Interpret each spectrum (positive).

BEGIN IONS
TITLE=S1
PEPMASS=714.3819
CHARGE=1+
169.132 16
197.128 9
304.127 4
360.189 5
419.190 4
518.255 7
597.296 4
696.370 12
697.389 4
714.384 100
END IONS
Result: Likely formula C35H51N7O9 ([M+H]+, ion C35H52N7O9+). Likely class: Carboxylic acids and derivatives. RT = 214 s.
Fragment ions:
- 714.384 precursor
- 696.370 C35H50N7O8+
- 597.296 C30H41N6O7+
- 197.128 C10H17N2O2+
- 169.132 C9H17N2O+
Chance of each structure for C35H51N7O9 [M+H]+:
- CC(C)C1NC(=O)C2CCCN2C(=O)C(C(C)C)NC(=O)C2CCCN2C(=O)C(C(C)O)NC(=O)CNC(=O)C(Cc2ccc(O)cc2)NC1=O (in silico) 21%
- not listed 79%

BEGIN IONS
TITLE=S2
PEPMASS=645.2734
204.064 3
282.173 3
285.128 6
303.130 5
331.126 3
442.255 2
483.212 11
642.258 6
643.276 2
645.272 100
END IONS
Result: No confident match or formula. RT = 214 s

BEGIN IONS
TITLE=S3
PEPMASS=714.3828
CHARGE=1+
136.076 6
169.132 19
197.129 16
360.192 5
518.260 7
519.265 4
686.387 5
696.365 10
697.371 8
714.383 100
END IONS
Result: Likely formula C35H51N7O9 ([M+H]+, ion C35H52N7O9+). Likely class: Carboxylic acids and derivatives. RT = 216 s.
Fragment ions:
- 714.383 precursor
- 696.365 C35H50N7O8+
- 686.387 C34H52N7O8+
- 197.129 C10H17N2O2+
- 169.132 C9H17N2O+
- 136.076 C8H10NO+
Chance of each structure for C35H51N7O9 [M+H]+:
- CC(C)C1NC(=O)C2CCCN2C(=O)C(C(C)C)NC(=O)C2CCCN2C(=O)C(C(C)O)NC(=O)CNC(=O)C(Cc2ccc(O)cc2)NC1=O (in silico) 21%
- not listed 79%

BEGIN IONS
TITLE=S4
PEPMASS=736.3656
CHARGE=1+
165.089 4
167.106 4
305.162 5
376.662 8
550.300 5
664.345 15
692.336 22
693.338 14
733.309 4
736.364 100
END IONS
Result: Likely formula C35H51N7O9 ([M+Na]+, ion C35H51N7NaO9+). Likely class: Carboxylic acids and derivatives. Another ion of the same compound would help confirm this. RT = 216 s.
Fragment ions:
- 736.364 precursor
- 167.106 C10H15O2+

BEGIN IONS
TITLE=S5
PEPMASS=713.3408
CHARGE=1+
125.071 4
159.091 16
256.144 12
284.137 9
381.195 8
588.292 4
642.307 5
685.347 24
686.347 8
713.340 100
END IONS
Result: Likely formula C37H44N8O7 ([M+H]+, ion C37H45N8O7+). Likely class: Carboxylic acids and derivatives. RT = 235 s.
Fragment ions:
- 713.340 precursor
- 685.347 C36H45N8O6+
- 642.307 C34H40N7O6+
- 256.144 C15H18N3O+
- 159.091 C10H11N2+
- 125.071 C6H9N2O+
Chance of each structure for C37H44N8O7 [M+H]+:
- CC1NC(=O)CNC(=O)CNC(=O)C(Cc2ccccc2)NC(=O)C(Cc2c[nH]c3ccccc23)NC(=O)C2CCCN2C(=O)C2CCCN2C1=O (in silico) 21%
- not listed 79%

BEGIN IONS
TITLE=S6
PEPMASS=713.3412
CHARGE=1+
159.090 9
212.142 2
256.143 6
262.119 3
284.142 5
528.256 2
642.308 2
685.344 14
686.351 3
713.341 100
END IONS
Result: Likely formula C37H44N8O7 ([M+H]+, ion C37H45N8O7+). Likely class: Carboxylic acids and derivatives. RT = 236 s.
Fragment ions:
- 713.341 precursor
- 685.344 C36H45N8O6+
- 256.143 C15H18N3O+
- 212.142 C15H18N+
- 159.090 C10H11N2+
Chance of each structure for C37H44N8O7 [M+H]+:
- CC1NC(=O)CNC(=O)CNC(=O)C(Cc2ccccc2)NC(=O)C(Cc2c[nH]c3ccccc23)NC(=O)C2CCCN2C(=O)C2CCCN2C1=O (in silico) 21%
- not listed 79%

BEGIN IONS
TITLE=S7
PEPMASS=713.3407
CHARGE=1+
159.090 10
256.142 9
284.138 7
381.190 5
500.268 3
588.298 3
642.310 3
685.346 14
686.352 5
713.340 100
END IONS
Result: Likely formula C37H44N8O7 ([M+H]+, ion C37H45N8O7+). Likely class: Carboxylic acids and derivatives. RT = 237 s.
Fragment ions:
- 713.340 precursor
- 685.346 C36H45N8O6+
- 284.138 C16H18N3O2+
- 159.090 C10H11N2+
Chance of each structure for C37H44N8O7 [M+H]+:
- CC1NC(=O)CNC(=O)CNC(=O)C(Cc2ccccc2)NC(=O)C(Cc2c[nH]c3ccccc23)NC(=O)C2CCCN2C(=O)C2CCCN2C1=O (in silico) 21%
- not listed 79%

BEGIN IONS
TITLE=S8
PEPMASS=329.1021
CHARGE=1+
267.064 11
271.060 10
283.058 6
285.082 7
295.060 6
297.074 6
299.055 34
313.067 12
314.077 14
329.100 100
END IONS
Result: Likely formula C18H16O6 ([M+H]+, ion C18H17O6+). RT = 245 s.
Fragment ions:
- 329.100 precursor
- 313.067 C17H13O6+
- 299.055 C16H11O6+
- 297.074 C17H13O5+
- 295.060 C17H11O5+
- 283.058 C16H11O5+
- 271.060 C15H11O5+
- 267.064 C16H11O4+
Chance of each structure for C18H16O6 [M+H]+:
- 4'-Hydroxy-5,6,7-trimethoxyflavone, COc1cc2oc(-c3ccc(O)cc3)cc(=O)c2c(OC)c1OC 12%
- 7-hydroxy-2-(2,3,4-trimethoxyphenyl)chromen-4-one, COc1ccc(-c2cc(=O)c3ccc(O)cc3o2)c(OC)c1OC 3%
- not listed 85%

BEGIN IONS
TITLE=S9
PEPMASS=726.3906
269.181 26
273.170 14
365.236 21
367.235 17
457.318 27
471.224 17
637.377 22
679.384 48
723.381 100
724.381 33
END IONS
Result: No annotation. RT = 262 s

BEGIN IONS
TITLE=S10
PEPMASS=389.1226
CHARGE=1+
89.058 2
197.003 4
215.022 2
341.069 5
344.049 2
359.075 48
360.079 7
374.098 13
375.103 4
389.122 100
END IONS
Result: C20H20O8, [M+H]+: 5-Demethylnobiletin or an isomer (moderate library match). COc1ccc(-c2cc(=O)c3c(O)c(OC)c(OC)c(OC)c3o2)cc1OC. Class: Phenylpropanoids and polyketides > Flavonoids. RT = 263 s.
Fragment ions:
- 389.122 precursor
- 359.075 C18H15O8+

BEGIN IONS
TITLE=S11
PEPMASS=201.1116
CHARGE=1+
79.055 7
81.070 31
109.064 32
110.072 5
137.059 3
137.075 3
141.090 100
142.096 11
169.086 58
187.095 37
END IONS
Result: Likely formula C10H16O4 ([M+H]+, ion C10H17O4+). RT = 272 s.
Fragment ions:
- 187.095 C9H15O4+
- 169.086 C9H13O3+
- 141.090 C8H13O2+
- 109.064 C7H9O+
- 81.070 C6H9+
- 79.055 C6H7+
Chance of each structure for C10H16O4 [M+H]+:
- dimethyl cyclohexanedicarboxylate, COC(=O)C1CCC(C(=O)OC)CC1 21%
- dimethyl cyclohexane-1,1-dicarboxylate, COC(=O)C1(C(=O)OC)CCCCC1 8%
- dimethyl (1R,2R)-cyclohexane-1,2-dicarboxylate, COC(=O)C1CCCCC1C(=O)OC 4%
- dimethyl 3-methylcyclopentane-1,1-dicarboxylate, COC(=O)C1(C(=O)OC)CCC(C)C1 4%
- not listed 63%

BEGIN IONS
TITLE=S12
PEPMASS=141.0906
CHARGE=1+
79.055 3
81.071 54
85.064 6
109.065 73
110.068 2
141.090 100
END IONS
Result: Ion formula C8H13O2+; adduct and structure open. RT = 272 s.
Fragment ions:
- 141.090 precursor
- 109.065 C7H9O+
- 85.064 C5H9O+
- 81.071 C6H9+

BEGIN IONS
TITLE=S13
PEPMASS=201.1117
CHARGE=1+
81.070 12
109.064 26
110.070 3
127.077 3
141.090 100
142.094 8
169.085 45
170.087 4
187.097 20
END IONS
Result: Likely formula C10H16O4 ([M+H]+, ion C10H17O4+). RT = 273 s.
Fragment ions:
- 187.097 C9H15O4+
- 169.085 C9H13O3+
- 141.090 C8H13O2+
- 109.064 C7H9O+
- 81.070 C6H9+
Chance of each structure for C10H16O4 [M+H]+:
- dimethyl cyclohexanedicarboxylate, COC(=O)C1CCC(C(=O)OC)CC1 21%
- dimethyl cyclohexane-1,1-dicarboxylate, COC(=O)C1(C(=O)OC)CCCCC1 8%
- dimethyl (1R,2R)-cyclohexane-1,2-dicarboxylate, COC(=O)C1CCCCC1C(=O)OC 4%
- dimethyl 3-methylcyclopentane-1,1-dicarboxylate, COC(=O)C1(C(=O)OC)CCC(C)C1 4%
- not listed 63%

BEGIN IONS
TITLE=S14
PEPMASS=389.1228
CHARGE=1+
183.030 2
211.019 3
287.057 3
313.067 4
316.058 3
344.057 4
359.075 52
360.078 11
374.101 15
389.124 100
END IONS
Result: Likely formula C20H20O8 ([M+H]+, ion C20H21O8+). Likely class: Flavonoids. RT = 274 s.
Fragment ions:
- 389.124 precursor
- 359.075 C18H15O8+
- 313.067 C17H13O6+
- 287.057 C15H11O6+

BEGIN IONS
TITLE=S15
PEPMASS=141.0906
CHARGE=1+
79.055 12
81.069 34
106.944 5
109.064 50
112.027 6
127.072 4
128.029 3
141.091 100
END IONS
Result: Ion formula C8H13O2+; adduct and structure open. RT = 274 s.
Fragment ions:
- 141.091 precursor
- 109.064 C7H9O+
- 81.069 C6H9+
- 79.055 C6H7+

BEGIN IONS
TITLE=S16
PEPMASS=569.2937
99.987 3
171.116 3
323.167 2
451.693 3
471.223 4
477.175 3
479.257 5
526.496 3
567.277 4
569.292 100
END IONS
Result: No confident match or formula. RT = 280 s

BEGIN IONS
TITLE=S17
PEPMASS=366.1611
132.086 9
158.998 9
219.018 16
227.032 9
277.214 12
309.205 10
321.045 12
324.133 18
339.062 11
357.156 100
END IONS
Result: Not annotated. RT = 300 s

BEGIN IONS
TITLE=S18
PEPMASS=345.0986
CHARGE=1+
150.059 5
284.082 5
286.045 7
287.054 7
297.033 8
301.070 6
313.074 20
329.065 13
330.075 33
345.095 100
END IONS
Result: Likely formula C18H16O7 ([M+H]+, ion C18H17O7+). Likely class: Flavonoids. RT = 304 s.
Fragment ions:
- 345.095 precursor
- 329.065 C17H13O7+
- 301.070 C16H13O6+
- 287.054 C15H11O6+
Chance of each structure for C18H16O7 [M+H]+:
- Cirsilineol, COc1cc(-c2cc(=O)c3c(O)c(OC)c(OC)cc3o2)ccc1O 10%
- COc1cc(-c2oc3ccc(OC)c(OC)c3c(=O)c2O)ccc1O 4%
- COc1cc(OC)c2c(=O)c(O)c(-c3ccc(OC)c(O)c3)oc2c1 4%
- not listed 82%

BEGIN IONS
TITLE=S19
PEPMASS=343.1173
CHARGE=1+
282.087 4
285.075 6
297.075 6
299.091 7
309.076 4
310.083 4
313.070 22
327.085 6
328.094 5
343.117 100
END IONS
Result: Scutellarein tetramethyl ether, C19H18O6, [M+H]+, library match (level 2). SMILES c1(OC)c(OC)c(OC)cc2oc(-c3ccc(OC)cc3)cc(=O)c12 Isomers are not excluded. Class: Phenylpropanoids and polyketides / Flavonoids. RT = 317 s.
Fragment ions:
- 343.117 precursor
- 327.085 C18H15O6+
- 313.070 C17H13O6+
- 309.076 C18H13O5+
- 299.091 C17H15O5+
- 297.075 C17H13O5+
- 285.075 C16H13O5+

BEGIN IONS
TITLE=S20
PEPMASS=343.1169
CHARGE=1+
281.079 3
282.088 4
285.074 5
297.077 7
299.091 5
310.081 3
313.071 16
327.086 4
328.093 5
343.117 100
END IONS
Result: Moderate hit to Scutellarein tetramethyl ether, COc1ccc(-c2cc(=O)c3c(OC)c(OC)c(OC)cc3o2)cc1; C19H18O6 as [M+H]+. The formula is firmer than the structure. (Flavonoids). RT = 320 s.
Fragment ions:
- 343.117 precursor
- 327.086 C18H15O6+
- 313.071 C17H13O6+
- 299.091 C17H15O5+
- 297.077 C17H13O5+
- 285.074 C16H13O5+
- 281.079 C17H13O4+

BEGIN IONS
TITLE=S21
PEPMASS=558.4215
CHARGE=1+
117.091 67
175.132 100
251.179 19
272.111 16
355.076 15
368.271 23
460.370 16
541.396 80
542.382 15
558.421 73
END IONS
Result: Ion formula C27H60NO10+; adduct and structure open. Another ion of the same compound would help confirm this. RT = 321 s.
Fragment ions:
- 558.421 precursor
- 541.396 C27H57O10+
- 251.179 C19H23+
- 175.132 C9H19O3+
- 117.091 C6H13O2+

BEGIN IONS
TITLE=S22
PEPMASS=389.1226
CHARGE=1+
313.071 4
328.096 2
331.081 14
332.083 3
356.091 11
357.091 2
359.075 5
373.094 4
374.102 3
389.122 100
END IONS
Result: [M+H]+ of C20H20O8. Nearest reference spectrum Artemetin, COc1ccc(-c2oc3cc(OC)c(OC)c(O)c3c(=O)c2OC)cc1OC; the fit is partial, so an isomer is as likely. Belongs to Phenylpropanoids and polyketides / Flavonoids. RT = 322 s.
Fragment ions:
- 389.122 precursor
- 359.075 C18H15O8+
- 331.081 C17H15O7+
- 313.071 C17H13O6+

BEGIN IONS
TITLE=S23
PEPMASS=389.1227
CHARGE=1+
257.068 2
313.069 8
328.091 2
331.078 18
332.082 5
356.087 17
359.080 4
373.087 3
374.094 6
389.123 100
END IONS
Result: Artemetin, COc1ccc(-c2oc3cc(OC)c(OC)c(O)c3c(=O)c2OC)cc1OC or a close isomer (C20H20O8, [M+H]+). Likely class: Flavonoids. RT = 323 s.
Fragment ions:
- 389.123 precursor
- 331.078 C17H15O7+
- 313.069 C17H13O6+
Chance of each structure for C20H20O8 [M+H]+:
- Artemetin, COc1ccc(-c2oc3cc(OC)c(OC)c(O)c3c(=O)c2OC)cc1OC 20%
- not listed 80%

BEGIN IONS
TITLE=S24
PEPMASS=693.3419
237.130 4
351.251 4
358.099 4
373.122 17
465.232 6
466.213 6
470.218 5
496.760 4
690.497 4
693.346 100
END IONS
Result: Unassigned. RT = 327 s

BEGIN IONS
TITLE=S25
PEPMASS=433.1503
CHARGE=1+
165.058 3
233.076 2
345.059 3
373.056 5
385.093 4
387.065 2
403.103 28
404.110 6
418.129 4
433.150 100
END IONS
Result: Likely formula C22H24O9 ([M+H]+, ion C22H25O9+). Likely class: Flavonoids. RT = 332 s.
Fragment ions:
- 433.150 precursor
- 403.103 C20H19O9+
- 385.093 C20H17O8+
- 345.059 C17H13O8+

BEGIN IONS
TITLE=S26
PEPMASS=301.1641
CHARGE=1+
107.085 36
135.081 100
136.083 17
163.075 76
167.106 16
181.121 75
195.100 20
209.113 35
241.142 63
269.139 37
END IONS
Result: Likely formula C15H24O6 ([M+H]+, ion C15H25O6+). RT = 339 s.
Fragment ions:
- 269.139 C14H21O5+
- 241.142 C13H21O4+
- 195.100 C11H15O3+
- 181.121 C11H17O2+
- 167.106 C10H15O2+
- 163.075 C10H11O2+
- 135.081 C9H11O+
- 107.085 C8H11+

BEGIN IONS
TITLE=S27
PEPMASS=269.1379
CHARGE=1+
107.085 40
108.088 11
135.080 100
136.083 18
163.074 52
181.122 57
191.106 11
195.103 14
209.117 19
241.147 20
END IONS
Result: Ion formula C14H21O5+; adduct and structure open. RT = 340 s.
Fragment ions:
- 209.117 C12H17O3+
- 195.103 C11H15O3+
- 191.106 C12H15O2+
- 181.122 C11H17O2+
- 163.074 C10H11O2+
- 135.080 C9H11O+
- 107.085 C8H11+

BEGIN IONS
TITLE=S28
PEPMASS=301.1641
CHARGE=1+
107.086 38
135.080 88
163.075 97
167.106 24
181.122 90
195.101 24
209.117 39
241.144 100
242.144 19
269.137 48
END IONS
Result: Likely formula C15H24O6 ([M+H]+, ion C15H25O6+). RT = 340 s.
Fragment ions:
- 269.137 C14H21O5+
- 241.144 C13H21O4+
- 209.117 C12H17O3+
- 195.101 C11H15O3+
- 181.122 C11H17O2+
- 167.106 C10H15O2+
- 163.075 C10H11O2+
- 135.080 C9H11O+
- 107.086 C8H11+

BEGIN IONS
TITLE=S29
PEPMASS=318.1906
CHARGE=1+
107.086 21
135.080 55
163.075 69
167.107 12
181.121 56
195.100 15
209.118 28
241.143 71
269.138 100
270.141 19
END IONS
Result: Likely formula C15H24O6 ([M+NH4]+, ion C15H28NO6+). RT = 340 s.
Fragment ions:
- 269.138 C14H21O5+
- 241.143 C13H21O4+
- 209.118 C12H17O3+
- 181.121 C11H17O2+
- 167.107 C10H15O2+
- 163.075 C10H11O2+
- 135.080 C9H11O+
- 107.086 C8H11+

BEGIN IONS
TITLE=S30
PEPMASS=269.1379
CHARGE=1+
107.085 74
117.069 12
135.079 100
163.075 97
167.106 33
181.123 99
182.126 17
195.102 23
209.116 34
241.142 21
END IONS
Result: Ion formula C14H21O5+; adduct and structure open. RT = 341 s.
Fragment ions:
- 241.142 C13H21O4+
- 209.116 C12H17O3+
- 195.102 C11H15O3+
- 181.123 C11H17O2+
- 167.106 C10H15O2+
- 163.075 C10H11O2+
- 135.079 C9H11O+
- 117.069 C9H9+
- 107.085 C8H11+

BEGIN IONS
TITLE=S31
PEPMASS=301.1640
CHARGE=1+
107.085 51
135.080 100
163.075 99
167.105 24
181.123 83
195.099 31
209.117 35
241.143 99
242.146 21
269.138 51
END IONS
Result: Likely formula C15H24O6 ([M+H]+, ion C15H25O6+). RT = 341 s.
Fragment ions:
- 269.138 C14H21O5+
- 241.143 C13H21O4+
- 209.117 C12H17O3+
- 195.099 C11H15O3+
- 181.123 C11H17O2+
- 167.105 C10H15O2+
- 163.075 C10H11O2+
- 135.080 C9H11O+
- 107.085 C8H11+

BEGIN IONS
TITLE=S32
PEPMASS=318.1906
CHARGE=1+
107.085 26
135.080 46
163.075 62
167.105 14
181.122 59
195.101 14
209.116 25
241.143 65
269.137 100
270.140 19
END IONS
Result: Likely formula C15H24O6 ([M+NH4]+, ion C15H28NO6+). RT = 341 s.
Fragment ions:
- 269.137 C14H21O5+
- 241.143 C13H21O4+
- 209.116 C12H17O3+
- 181.122 C11H17O2+
- 167.105 C10H15O2+
- 163.075 C10H11O2+
- 135.080 C9H11O+
- 107.085 C8H11+

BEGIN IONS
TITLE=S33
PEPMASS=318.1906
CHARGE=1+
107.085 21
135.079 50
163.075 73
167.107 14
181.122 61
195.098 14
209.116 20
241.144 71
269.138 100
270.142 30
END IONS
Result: Likely formula C15H24O6 ([M+NH4]+, ion C15H28NO6+). RT = 342 s.
Fragment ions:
- 269.138 C14H21O5+
- 241.144 C13H21O4+
- 209.116 C12H17O3+
- 181.122 C11H17O2+
- 167.107 C10H15O2+
- 163.075 C10H11O2+
- 135.079 C9H11O+
- 107.085 C8H11+

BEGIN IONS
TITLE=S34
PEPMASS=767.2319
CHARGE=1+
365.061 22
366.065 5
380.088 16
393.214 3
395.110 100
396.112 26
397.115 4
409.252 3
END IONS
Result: Ion formula C40H40NaO14+; adduct and structure open. Likely class: Flavonoids. RT = 343 s

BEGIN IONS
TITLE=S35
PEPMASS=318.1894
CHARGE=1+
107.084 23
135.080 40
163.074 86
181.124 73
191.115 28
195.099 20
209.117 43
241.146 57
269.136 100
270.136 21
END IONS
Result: Ion formula C15H28NO6+; adduct and structure open. RT = 344 s.
Fragment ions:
- 269.136 C14H21O5+
- 209.117 C12H17O3+
- 163.074 C10H11O2+
- 135.080 C9H11O+
- 107.084 C8H11+

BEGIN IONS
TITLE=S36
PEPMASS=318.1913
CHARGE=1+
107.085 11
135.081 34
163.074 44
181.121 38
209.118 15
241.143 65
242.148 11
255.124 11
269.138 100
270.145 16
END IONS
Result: Likely formula C15H24O6 ([M+NH4]+, ion C15H28NO6+). RT = 349 s.
Fragment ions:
- 269.138 C14H21O5+
- 255.124 C13H19O5+
- 241.143 C13H21O4+
- 209.118 C12H17O3+
- 181.121 C11H17O2+
- 163.074 C10H11O2+
- 135.081 C9H11O+
- 107.085 C8H11+

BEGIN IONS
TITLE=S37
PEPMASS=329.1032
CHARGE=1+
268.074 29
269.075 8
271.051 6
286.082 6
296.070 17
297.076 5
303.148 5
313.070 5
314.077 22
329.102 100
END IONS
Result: Likely formula C18H16O6 ([M+H]+, ion C18H17O6+). RT = 365 s.
Fragment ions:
- 329.102 precursor
- 313.070 C17H13O6+
Chance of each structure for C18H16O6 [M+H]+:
- 3'-Hydroxy-5,7,4'-trimethoxy-4-phenylcoumarin, COc1cc(OC)c2c(-c3ccc(OC)c(O)c3)cc(=O)oc2c1 8%
- 5-Hydroxy-6,7,4'-trimethoxyisoflavone, COc1ccc(-c2coc3cc(OC)c(OC)c(O)c3c2=O)cc1 3%
- not listed 89%

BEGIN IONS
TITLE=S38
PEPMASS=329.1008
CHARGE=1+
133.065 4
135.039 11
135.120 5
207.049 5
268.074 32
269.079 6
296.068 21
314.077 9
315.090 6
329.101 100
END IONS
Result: Likely formula C18H16O6 ([M+H]+, ion C18H17O6+). RT = 367 s.
Fragment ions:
- 329.101 precursor
- 133.065 C9H9O+
Chance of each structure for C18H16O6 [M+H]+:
- 5-hydroxy-3,6-dimethoxy-2-(2-methoxyphenyl)chromen-4-one, COc1ccccc1-c1oc2ccc(OC)c(O)c2c(=O)c1OC 8%
- COc1cc(-c2cc(=O)oc3cc(O)ccc23)cc(OC)c1OC 5%
- 4-(4-hydroxyphenyl)-5,6,7-trimethoxychromen-2-one, COc1cc2oc(=O)cc(-c3ccc(O)cc3)c2c(OC)c1OC 4%
- not listed 83%

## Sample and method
Source: Citrus sinensis
Mass spectrometer: maXis 4G
Sample metadata: material: leaf; extract: ethanol (100%)
Study: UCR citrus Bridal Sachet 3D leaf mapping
Keywords: citrus, orange, HLB, greening, leaf
Repository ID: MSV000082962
